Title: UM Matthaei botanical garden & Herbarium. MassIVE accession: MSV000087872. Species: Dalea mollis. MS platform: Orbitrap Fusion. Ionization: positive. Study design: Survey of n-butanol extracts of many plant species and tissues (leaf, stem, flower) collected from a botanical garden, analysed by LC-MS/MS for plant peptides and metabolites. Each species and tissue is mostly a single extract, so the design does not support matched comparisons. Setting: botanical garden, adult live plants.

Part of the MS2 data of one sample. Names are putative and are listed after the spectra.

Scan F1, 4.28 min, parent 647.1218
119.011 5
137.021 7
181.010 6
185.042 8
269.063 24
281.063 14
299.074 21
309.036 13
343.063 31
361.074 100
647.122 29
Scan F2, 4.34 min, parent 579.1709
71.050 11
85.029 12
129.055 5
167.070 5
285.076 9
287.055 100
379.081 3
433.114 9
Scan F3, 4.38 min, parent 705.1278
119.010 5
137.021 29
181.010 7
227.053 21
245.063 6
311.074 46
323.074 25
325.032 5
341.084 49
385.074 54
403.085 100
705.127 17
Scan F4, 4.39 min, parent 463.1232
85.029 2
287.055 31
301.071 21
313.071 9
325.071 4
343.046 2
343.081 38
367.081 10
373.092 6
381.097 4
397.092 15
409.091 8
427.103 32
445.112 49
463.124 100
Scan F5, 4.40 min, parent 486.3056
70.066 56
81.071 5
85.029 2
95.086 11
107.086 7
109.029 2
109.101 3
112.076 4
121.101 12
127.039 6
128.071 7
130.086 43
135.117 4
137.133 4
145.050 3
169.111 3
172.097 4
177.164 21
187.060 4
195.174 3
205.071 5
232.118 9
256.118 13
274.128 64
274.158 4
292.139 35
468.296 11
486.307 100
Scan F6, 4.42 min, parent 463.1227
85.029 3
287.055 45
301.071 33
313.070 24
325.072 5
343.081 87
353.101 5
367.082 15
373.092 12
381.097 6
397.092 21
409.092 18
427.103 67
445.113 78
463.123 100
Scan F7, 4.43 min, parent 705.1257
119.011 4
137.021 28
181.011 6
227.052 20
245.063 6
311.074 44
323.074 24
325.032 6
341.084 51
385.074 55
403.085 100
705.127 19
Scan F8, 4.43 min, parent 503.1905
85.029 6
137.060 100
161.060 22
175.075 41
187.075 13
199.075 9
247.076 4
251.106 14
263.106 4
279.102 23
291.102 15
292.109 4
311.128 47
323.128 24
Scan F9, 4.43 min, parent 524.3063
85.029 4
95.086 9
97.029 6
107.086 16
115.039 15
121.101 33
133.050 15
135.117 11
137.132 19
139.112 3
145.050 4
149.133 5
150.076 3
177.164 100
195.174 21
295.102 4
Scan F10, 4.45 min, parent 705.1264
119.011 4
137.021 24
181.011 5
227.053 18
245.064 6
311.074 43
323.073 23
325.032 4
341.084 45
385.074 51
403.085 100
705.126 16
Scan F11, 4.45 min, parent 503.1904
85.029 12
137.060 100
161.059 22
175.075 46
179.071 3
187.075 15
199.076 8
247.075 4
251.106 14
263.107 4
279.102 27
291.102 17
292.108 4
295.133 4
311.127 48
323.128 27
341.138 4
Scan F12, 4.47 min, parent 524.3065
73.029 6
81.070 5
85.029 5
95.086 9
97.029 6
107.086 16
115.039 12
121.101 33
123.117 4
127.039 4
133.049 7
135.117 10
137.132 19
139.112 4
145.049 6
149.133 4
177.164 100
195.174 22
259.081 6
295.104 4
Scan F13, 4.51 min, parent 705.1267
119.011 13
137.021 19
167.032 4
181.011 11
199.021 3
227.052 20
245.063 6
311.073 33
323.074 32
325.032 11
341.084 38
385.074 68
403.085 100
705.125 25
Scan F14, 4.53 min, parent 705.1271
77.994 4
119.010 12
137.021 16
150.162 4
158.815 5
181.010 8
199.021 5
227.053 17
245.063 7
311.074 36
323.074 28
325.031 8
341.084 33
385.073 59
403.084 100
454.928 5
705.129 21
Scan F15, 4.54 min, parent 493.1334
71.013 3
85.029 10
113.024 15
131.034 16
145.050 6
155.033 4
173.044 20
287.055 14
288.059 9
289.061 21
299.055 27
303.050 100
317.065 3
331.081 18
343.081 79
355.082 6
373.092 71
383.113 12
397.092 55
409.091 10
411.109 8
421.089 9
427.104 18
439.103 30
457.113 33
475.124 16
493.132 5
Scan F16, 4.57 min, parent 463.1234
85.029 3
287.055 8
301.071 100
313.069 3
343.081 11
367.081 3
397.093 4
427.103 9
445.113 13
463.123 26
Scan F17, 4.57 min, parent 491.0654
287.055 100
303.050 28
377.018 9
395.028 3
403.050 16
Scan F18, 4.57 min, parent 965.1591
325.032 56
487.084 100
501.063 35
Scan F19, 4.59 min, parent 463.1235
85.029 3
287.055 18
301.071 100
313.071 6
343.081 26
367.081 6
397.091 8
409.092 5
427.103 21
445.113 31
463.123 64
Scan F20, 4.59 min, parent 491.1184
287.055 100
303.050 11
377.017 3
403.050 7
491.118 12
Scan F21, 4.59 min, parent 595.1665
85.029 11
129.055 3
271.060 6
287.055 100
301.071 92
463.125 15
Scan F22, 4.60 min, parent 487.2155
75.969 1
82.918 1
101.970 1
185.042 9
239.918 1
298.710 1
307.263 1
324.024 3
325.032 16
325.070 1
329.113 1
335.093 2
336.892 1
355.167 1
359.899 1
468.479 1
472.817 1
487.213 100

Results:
F1 (647.1218): Ion C27H28NaO17+, likely [M+Na]+ of C27H28O17; structure open. Likely class: Flavonoids.
Peak assignments: m/z 119.011 C5H4NaO2+ | m/z 137.021 C5H6NaO3+ | m/z 181.010 C6H6NaO5+ | m/z 185.042 C6H10NaO5+ | m/z 269.063 C10H14NaO7+ | m/z 281.063 C11H14NaO7+ | m/z 299.074 C11H16NaO8+ | m/z 309.036 C15H10NaO6+ | m/z 343.063 C12H16NaO10+ | m/z 361.074 C12H18NaO11+ | m/z 647.122 precursor
F2 (579.1709): Putatively Kaempferitrin (C27H30O14, [M+H]+): CC1OC(Oc2cc(O)c3c(=O)c(OC4OC(C)C(O)C(O)C4O)c(-c4ccc(O)cc4)oc3c2)C(O)C(O)C1O No standard was run, so an isomer is possible.
Peak assignments: m/z 71.050 C4H7O+ | m/z 85.029 C4H5O2+ | m/z 129.055 C6H9O3+ | m/z 287.055 C15H11O6+ | m/z 433.114 C21H21O10+
F3 (705.1278): Ion C29H30NaO19+, likely [M+Na]+ of C29H30O19; structure open. Likely class: Flavonoids.
Peak assignments: m/z 119.010 C5H4NaO2+ | m/z 137.021 C5H6NaO3+ | m/z 181.010 C6H6NaO5+ | m/z 227.053 C8H12NaO6+ | m/z 245.063 C8H14NaO7+ | m/z 311.074 C12H16NaO8+ | m/z 323.074 C13H16NaO8+ | m/z 325.032 C15H10NaO7+ | m/z 341.084 C13H18NaO9+ | m/z 385.074 C14H18NaO11+ | m/z 403.085 C14H20NaO12+ | m/z 705.127 precursor
Chance of each structure for C29H30O19 [M+Na]+: CC(=O)OCC1OC(OC2C(Oc3c(-c4ccc(O)c(O)c4)oc4cc(O)cc(O)c4c3=O)OC(C(=O)O)C(O)C2O)C(O)C(O)C1O (in silico) 15% | other 85%
F4 (463.1232): Formula C22H22O11, ion [M+H]+. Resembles Isoscoparin (C1(O)C(c2c(O)cc3oc(-c4ccc(O)c(OC)c4)cc(=O)c3c2O)OC(CO)C(O)C1O) but not peak for peak; possibly an isomer. The isomer Swertiajaponin (COc1cc2oc(-c3ccc(O)c(O)c3)cc(=O)c2c(O)c1C1OC(CO)C(O)C(O)C1O) fits about as well.
Peak assignments: m/z 287.055 C15H11O6+ | m/z 301.071 C16H13O6+ | m/z 313.071 C17H13O6+ | m/z 325.071 C18H13O6+ | m/z 343.081 C18H15O7+ | m/z 367.081 C20H15O7+ | m/z 381.097 C21H17O7+ | m/z 397.092 C21H17O8+ | m/z 409.091 C22H17O8+ | m/z 427.103 C22H19O9+ | m/z 445.112 C22H21O10+ | m/z 463.124 precursor
F5 (486.3056): Tentative composition C25H44NO8+.
Peak assignments: m/z 70.066 C4H8N+ | m/z 81.071 C6H9+ | m/z 95.086 C7H11+ | m/z 107.086 C8H11+ | m/z 109.101 C8H13+ | m/z 112.076 C6H10NO+ | m/z 121.101 C9H13+ | m/z 127.039 C6H7O3+ | m/z 128.071 C6H10NO2+ | m/z 130.086 C6H12NO2+ | m/z 135.117 C10H15+ | m/z 137.133 C10H17+ | m/z 145.050 C6H9O4+ | m/z 172.097 C8H14NO3+ | m/z 177.164 C13H21+ | m/z 187.060 C8H11O5+ | m/z 205.071 C8H13O6+ | m/z 232.118 C10H18NO5+ | m/z 256.118 C12H18NO5+ | m/z 274.128 C12H20NO6+ | m/z 292.139 C12H22NO7+ | m/z 468.296 C25H42NO7+ | m/z 486.307 precursor
F6 (463.1227): The ion is C22H23O11+.
Peak assignments: m/z 287.055 C15H11O6+ | m/z 301.071 C16H13O6+ | m/z 313.070 C17H13O6+ | m/z 325.072 C18H13O6+ | m/z 343.081 C18H15O7+ | m/z 353.101 C20H17O6+ | m/z 367.082 C20H15O7+ | m/z 373.092 C19H17O8+ | m/z 381.097 C21H17O7+ | m/z 397.092 C21H17O8+ | m/z 409.092 C22H17O8+ | m/z 427.103 C22H19O9+ | m/z 445.113 C22H21O10+ | m/z 463.123 precursor
F7 (705.1257): Ion C29H30NaO19+, likely [M+Na]+ of C29H30O19; structure open.
Peak assignments: m/z 119.011 C5H4NaO2+ | m/z 137.021 C5H6NaO3+ | m/z 181.011 C6H6NaO5+ | m/z 227.052 C8H12NaO6+ | m/z 245.063 C8H14NaO7+ | m/z 311.074 C12H16NaO8+ | m/z 323.074 C13H16NaO8+ | m/z 325.032 C15H10NaO7+ | m/z 341.084 C13H18NaO9+ | m/z 385.074 C14H18NaO11+ | m/z 403.085 C14H20NaO12+ | m/z 705.127 precursor
Chance of each structure for C29H30O19 [M+Na]+: CC(=O)OCC1OC(OC2C(Oc3c(-c4ccc(O)c(O)c4)oc4cc(O)cc(O)c4c3=O)OC(C(=O)O)C(O)C2O)C(O)C(O)C1O (in silico) 15% | other 85%
F8 (503.1905): The ion is C26H31O10+.
Peak assignments: m/z 85.029 C4H5O2+ | m/z 137.060 C8H9O2+ | m/z 161.060 C10H9O2+ | m/z 175.075 C11H11O2+ | m/z 187.075 C12H11O2+ | m/z 199.075 C13H11O2+ | m/z 251.106 C17H15O2+ | m/z 279.102 C18H15O3+ | m/z 291.102 C19H15O3+ | m/z 311.128 C19H19O4+ | m/z 323.128 C20H19O4+
F9 (524.3063): Ion C24H46NO11+, likely [M+NH4]+ of C24H42O11; structure open.
Peak assignments: m/z 95.086 C7H11+ | m/z 97.029 C5H5O2+ | m/z 107.086 C8H11+ | m/z 115.039 C5H7O3+ | m/z 121.101 C9H13+ | m/z 133.050 C5H9O4+ | m/z 135.117 C10H15+ | m/z 137.132 C10H17+ | m/z 145.050 C6H9O4+ | m/z 149.133 C11H17+ | m/z 177.164 C13H21+ | m/z 195.174 C13H23O+
F10 (705.1264): Ion C29H30NaO19+, likely [M+Na]+ of C29H30O19; structure open.
Peak assignments: m/z 137.021 C5H6NaO3+ | m/z 181.011 C6H6NaO5+ | m/z 227.053 C8H12NaO6+ | m/z 245.064 C8H14NaO7+ | m/z 311.074 C12H16NaO8+ | m/z 323.073 C13H16NaO8+ | m/z 325.032 C15H10NaO7+ | m/z 341.084 C13H18NaO9+ | m/z 385.074 C14H18NaO11+ | m/z 403.085 C14H20NaO12+ | m/z 705.126 precursor
Chance of each structure for C29H30O19 [M+Na]+: CC(=O)OCC1OC(OC2C(Oc3c(-c4ccc(O)c(O)c4)oc4cc(O)cc(O)c4c3=O)OC(C(=O)O)C(O)C2O)C(O)C(O)C1O (in silico) 15% | other 85%
F11 (503.1904): The ion is C26H31O10+.
Peak assignments: m/z 85.029 C4H5O2+ | m/z 137.060 C8H9O2+ | m/z 161.059 C10H9O2+ | m/z 175.075 C11H11O2+ | m/z 187.075 C12H11O2+ | m/z 199.076 C13H11O2+ | m/z 247.075 C17H11O2+ | m/z 251.106 C17H15O2+ | m/z 263.107 C18H15O2+ | m/z 279.102 C18H15O3+ | m/z 291.102 C19H15O3+ | m/z 295.133 C19H19O3+ | m/z 311.127 C19H19O4+ | m/z 323.128 C20H19O4+
F12 (524.3065): Ion C24H46NO11+, likely [M+NH4]+ of C24H42O11; structure open.
Peak assignments: m/z 73.029 C3H5O2+ | m/z 81.070 C6H9+ | m/z 85.029 C4H5O2+ | m/z 95.086 C7H11+ | m/z 97.029 C5H5O2+ | m/z 107.086 C8H11+ | m/z 115.039 C5H7O3+ | m/z 121.101 C9H13+ | m/z 123.117 C9H15+ | m/z 133.049 C5H9O4+ | m/z 135.117 C10H15+ | m/z 137.132 C10H17+ | m/z 139.112 C9H15O+ | m/z 145.049 C6H9O4+ | m/z 177.164 C13H21+ | m/z 195.174 C13H23O+ | m/z 259.081 C11H15O7+ | m/z 295.104 C11H19O9+
F13 (705.1267): Ion C29H30NaO19+, likely [M+Na]+ of C29H30O19; structure open. Likely class: Flavonoids.
Peak assignments: m/z 119.011 C5H4NaO2+ | m/z 137.021 C5H6NaO3+ | m/z 167.032 C6H8NaO4+ | m/z 181.011 C6H6NaO5+ | m/z 227.052 C8H12NaO6+ | m/z 245.063 C8H14NaO7+ | m/z 311.073 C12H16NaO8+ | m/z 323.074 C13H16NaO8+ | m/z 325.032 C15H10NaO7+ | m/z 341.084 C13H18NaO9+ | m/z 385.074 C14H18NaO11+ | m/z 403.085 C14H20NaO12+ | m/z 705.125 precursor
Chance of each structure for C29H30O19 [M+Na]+: CC(=O)OCC1OC(OC2C(Oc3c(-c4ccc(O)c(O)c4)oc4cc(O)cc(O)c4c3=O)OC(C(=O)O)C(O)C2O)C(O)C(O)C1O (in silico) 15% | other 85%
F14 (705.1271): Ion C29H30NaO19+, likely [M+Na]+ of C29H30O19; structure open. Likely class: Flavonoids.
Peak assignments: m/z 119.010 C5H4NaO2+ | m/z 137.021 C5H6NaO3+ | m/z 181.010 C6H6NaO5+ | m/z 199.021 C6H8NaO6+ | m/z 227.053 C8H12NaO6+ | m/z 245.063 C8H14NaO7+ | m/z 311.074 C12H16NaO8+ | m/z 323.074 C13H16NaO8+ | m/z 325.031 C15H10NaO7+ | m/z 341.084 C13H18NaO9+ | m/z 385.073 C14H18NaO11+ | m/z 403.084 C14H20NaO12+ | m/z 705.129 precursor
Chance of each structure for C29H30O19 [M+Na]+: CC(=O)OCC1OC(OC2C(Oc3c(-c4ccc(O)c(O)c4)oc4cc(O)cc(O)c4c3=O)OC(C(=O)O)C(O)C2O)C(O)C(O)C1O (in silico) 15% | other 85%
F15 (493.1334): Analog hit: 2-C-beta-Glucofuranosylmangiferin | O=c1c2cc(O)c(O)cc2oc2cc(O)c(C3OC(C(O)CO)C(O)C3O)c(O)c12 | [M+H]+ | delta +70.0419 | +C4H6O. Likely C23H24O12, observed as [M+H]+. Treat the relationship as a lead only.
Peak assignments: m/z 85.029 C4H5O2+ | m/z 299.055 C16H11O6+ | m/z 303.050 C15H11O7+ | m/z 331.081 C17H15O7+ | m/z 343.081 C18H15O7+ | m/z 355.082 C19H15O7+ | m/z 373.092 C19H17O8+ | m/z 383.113 C21H19O7+ | m/z 397.092 C21H17O8+ | m/z 409.091 C22H17O8+ | m/z 411.109 C22H19O8+ | m/z 427.104 C22H19O9+ | m/z 439.103 C23H19O9+ | m/z 457.113 C23H21O10+ | m/z 475.124 C23H23O11+ | m/z 493.132 precursor
F16 (463.1234): The ion is C22H23O11+.
Peak assignments: m/z 287.055 C15H11O6+ | m/z 301.071 C16H13O6+ | m/z 343.081 C18H15O7+ | m/z 427.103 C22H19O9+ | m/z 445.113 C22H21O10+ | m/z 463.123 precursor
F17 (491.0654): No annotation.
F18 (965.1591): Not annotated.
F19 (463.1235): The ion is C22H23O11+.
Peak assignments: m/z 287.055 C15H11O6+ | m/z 301.071 C16H13O6+ | m/z 313.071 C17H13O6+ | m/z 343.081 C18H15O7+ | m/z 367.081 C20H15O7+ | m/z 397.091 C21H17O8+ | m/z 409.092 C22H17O8+ | m/z 427.103 C22H19O9+ | m/z 445.113 C22H21O10+ | m/z 463.123 precursor
F20 (491.1184): The ion is C23H23O12+.
Peak assignments: m/z 287.055 C15H11O6+ | m/z 303.050 C15H11O7+ | m/z 491.118 precursor
F21 (595.1665): The ion is C27H31O15+.
Peak assignments: m/z 85.029 C4H5O2+ | m/z 271.060 C15H11O5+ | m/z 287.055 C15H11O6+ | m/z 301.071 C16H13O6+ | m/z 463.125 C22H23O11+
F22 (487.2155): Unknown.
